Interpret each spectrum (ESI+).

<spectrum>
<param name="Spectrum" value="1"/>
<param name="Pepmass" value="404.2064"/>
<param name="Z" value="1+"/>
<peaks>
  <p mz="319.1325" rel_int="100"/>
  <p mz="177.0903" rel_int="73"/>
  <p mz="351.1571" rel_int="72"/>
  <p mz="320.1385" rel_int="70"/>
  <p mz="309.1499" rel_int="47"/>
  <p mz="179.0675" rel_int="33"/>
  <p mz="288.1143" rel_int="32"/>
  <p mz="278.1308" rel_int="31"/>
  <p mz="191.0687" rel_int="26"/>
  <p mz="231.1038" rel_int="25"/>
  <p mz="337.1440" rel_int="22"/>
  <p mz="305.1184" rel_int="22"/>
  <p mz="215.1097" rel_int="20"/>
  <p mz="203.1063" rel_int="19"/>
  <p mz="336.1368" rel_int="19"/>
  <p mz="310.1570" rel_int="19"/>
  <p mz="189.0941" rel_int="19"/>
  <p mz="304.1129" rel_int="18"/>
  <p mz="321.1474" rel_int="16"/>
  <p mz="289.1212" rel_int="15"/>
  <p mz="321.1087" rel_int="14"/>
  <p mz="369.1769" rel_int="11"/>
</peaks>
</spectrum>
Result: Likely formula C22H26O6 ([M+NH4]+, ion C22H30NO6+). Retention time: 313 s.
Annotated peaks: 351.1571 C22H23O4+ loss of 2 H2O + NH3; 337.1440 C21H21O4+ loss of CH9NO2; 336.1368 C21H20O4+•; 321.1474 C21H21O3+ loss of CH9NO3; 319.1325 C21H19O3+ loss of CH11NO3; 310.1570 C20H22O3+•; 305.1184 C20H17O3+ loss of C2H13NO3; 289.1212 C20H17O2+ loss of C2H13NO4; 288.1143 C20H16O2+•; 278.1308 C19H18O2+•; 203.1063 C13H15O2+; 177.0903 C11H13O2+
Ranked candidates for C22H26O6 [M+NH4]+: Arctigenin methyl ether, COc1ccc(CC2COC(=O)C2Cc2ccc(OC)c(OC)c2)cc1OC: 16%; something else: 84%

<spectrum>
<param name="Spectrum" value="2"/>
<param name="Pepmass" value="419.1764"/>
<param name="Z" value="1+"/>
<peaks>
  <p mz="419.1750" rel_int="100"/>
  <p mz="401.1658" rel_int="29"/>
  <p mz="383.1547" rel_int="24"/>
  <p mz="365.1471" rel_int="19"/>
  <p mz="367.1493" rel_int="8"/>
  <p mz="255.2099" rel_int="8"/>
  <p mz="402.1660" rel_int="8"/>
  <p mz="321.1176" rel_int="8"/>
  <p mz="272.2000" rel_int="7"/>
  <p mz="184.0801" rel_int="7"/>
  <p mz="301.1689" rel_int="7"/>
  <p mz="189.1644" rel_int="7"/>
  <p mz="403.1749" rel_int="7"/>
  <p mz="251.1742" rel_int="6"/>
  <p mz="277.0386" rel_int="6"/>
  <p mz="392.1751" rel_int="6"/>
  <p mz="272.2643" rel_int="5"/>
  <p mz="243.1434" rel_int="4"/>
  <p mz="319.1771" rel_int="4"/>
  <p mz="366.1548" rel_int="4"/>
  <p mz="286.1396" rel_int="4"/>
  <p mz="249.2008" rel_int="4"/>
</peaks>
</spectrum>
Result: Precursor ion composition C22H25F2N2O4+; no structure assigned. Retention time: 395 s.
Annotated peaks: 419.1750 C22H25F2N2O4+ (precursor); 401.1658 C22H23F2N2O3+ loss of H2O; 383.1547 C22H21F2N2O2+ loss of 2 H2O; 366.1548 C22H20F2N2O+•; 365.1471 C22H19F2N2O+ loss of 3 H2O; 321.1176 C17H17F2NO3+•; 319.1771 C18H25NO4+•; 301.1689 C21H21N2+ loss of CH4F2O4; 286.1396 C18H18F2N+ loss of C4H7NO4; 251.1742 C14H23N2O2+ loss of C8H2F2O2; 243.1434 C13H19F2NO+•; 184.0801 C9H10F2N2+•

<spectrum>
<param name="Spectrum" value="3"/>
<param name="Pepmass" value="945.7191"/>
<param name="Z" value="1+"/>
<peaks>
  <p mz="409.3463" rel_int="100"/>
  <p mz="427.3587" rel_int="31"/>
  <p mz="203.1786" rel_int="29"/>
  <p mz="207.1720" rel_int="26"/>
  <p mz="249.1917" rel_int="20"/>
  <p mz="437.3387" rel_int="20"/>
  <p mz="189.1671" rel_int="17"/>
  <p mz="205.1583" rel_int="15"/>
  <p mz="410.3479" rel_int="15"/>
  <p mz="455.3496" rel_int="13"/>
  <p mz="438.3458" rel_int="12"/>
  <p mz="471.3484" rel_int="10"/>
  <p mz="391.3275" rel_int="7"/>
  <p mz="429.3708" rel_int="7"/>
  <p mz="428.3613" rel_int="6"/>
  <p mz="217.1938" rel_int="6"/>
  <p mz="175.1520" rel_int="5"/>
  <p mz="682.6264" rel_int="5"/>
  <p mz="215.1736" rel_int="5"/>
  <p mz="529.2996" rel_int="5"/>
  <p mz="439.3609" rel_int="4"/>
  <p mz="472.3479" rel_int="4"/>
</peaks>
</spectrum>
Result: Ion formula C60H97O8+; adduct and structure open. Class: Prenol lipids. Retention time: 405 s.
Annotated peaks: 471.3484 C30H47O4+; 455.3496 C30H47O3+; 429.3708 C29H49O2+; 427.3587 C29H47O2+; 409.3463 C29H45O+; 217.1938 C16H25+; 205.1583 C14H21O+; 203.1786 C15H23+
Ranked candidates for C30H48O4 [2M+H]+: Maslinic acid, CC1(C)CCC2(C(=O)O)CCC3(C)C(=CCC4C5(C)CC(O)C(O)C(C)(C)C5CCC43C)C2C1: 30%; Corosolic acid, CC1CCC2(C(=O)O)CCC3(C)C(=CCC4C5(C)CC(O)C(O)C(C)(C)C5CCC43C)C2C1C: 24%; something else: 46%

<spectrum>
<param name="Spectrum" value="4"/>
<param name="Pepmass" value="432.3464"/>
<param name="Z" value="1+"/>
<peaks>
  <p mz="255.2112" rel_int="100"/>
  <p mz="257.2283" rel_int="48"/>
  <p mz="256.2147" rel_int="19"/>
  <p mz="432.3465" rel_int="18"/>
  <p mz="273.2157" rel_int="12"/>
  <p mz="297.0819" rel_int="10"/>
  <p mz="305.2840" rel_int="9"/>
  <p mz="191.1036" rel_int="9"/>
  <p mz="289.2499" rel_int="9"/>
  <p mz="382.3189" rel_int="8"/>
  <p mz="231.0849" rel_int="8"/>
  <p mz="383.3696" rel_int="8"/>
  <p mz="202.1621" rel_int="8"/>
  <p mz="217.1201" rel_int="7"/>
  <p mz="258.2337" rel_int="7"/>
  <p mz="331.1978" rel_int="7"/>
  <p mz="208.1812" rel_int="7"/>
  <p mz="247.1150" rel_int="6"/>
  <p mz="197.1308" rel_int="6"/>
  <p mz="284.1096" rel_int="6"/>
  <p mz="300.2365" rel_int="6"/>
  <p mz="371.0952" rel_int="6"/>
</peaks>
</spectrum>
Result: Ion formula C27H46NO3+; adduct and structure open. Retention time: 468 s.
Annotated peaks: 432.3465 C27H46NO3+ (precursor); 305.2840 C21H37O+ loss of C6H9NO2; 255.2112 C19H27+ loss of C8H19NO3

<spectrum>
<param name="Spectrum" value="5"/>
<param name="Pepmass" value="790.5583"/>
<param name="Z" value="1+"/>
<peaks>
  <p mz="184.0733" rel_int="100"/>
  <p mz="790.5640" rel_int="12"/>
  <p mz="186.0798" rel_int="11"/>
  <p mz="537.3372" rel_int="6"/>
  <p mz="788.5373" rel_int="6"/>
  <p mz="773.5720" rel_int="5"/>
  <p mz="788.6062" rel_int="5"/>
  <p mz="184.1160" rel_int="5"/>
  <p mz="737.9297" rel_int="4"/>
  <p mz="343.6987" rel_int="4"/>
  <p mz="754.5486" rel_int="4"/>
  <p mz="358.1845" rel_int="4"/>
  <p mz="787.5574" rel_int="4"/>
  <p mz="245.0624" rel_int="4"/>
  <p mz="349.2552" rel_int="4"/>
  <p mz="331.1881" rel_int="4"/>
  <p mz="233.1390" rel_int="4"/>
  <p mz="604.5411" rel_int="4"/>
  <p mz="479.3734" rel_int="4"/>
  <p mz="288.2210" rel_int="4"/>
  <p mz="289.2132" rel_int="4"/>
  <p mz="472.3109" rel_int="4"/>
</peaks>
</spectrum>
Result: Ion formula C42H81NO10P+; adduct and structure open. Class: Glycerophospholipids. Retention time: 518 s.
Annotated peaks: 790.5640 C42H81NO10P+ (precursor); 358.1845 C17H28NO7+; 184.0733 C5H15NO4P+

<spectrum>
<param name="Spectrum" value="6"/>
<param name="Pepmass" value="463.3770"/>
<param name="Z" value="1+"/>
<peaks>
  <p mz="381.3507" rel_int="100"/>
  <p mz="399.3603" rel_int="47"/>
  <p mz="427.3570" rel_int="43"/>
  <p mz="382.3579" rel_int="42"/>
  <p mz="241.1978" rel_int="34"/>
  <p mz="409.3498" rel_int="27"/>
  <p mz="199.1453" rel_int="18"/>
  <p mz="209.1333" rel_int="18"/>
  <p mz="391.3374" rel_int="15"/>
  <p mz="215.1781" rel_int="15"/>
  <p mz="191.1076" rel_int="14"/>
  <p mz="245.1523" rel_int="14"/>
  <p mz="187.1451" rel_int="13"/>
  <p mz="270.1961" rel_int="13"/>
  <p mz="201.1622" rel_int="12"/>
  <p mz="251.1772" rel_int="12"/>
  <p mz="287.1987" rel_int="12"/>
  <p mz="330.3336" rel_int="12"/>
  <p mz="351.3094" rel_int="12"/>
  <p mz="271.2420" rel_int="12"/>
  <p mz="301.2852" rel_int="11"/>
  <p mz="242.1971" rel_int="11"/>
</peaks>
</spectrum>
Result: Ion formula C29H51O4+; adduct and structure open. Retention time: 539 s.
Annotated peaks: 427.3570 C29H47O2+ loss of 2 H2O; 399.3603 C28H47O+ loss of CH2O2 + H2O; 391.3374 C29H43+ loss of H8O4; 382.3579 C28H46+•; 381.3507 C28H45+ loss of CH6O4; 271.2420 C20H31+ loss of C9H20O4; 245.1523 C16H21O2+; 209.1333 C16H17+

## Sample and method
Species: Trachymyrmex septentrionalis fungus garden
Instrument: maXis
This injection: material: fungus garden; method: C18 reversed phase, ESI, maXis Q-TOF; extract: dichloromethane/methanol
Study: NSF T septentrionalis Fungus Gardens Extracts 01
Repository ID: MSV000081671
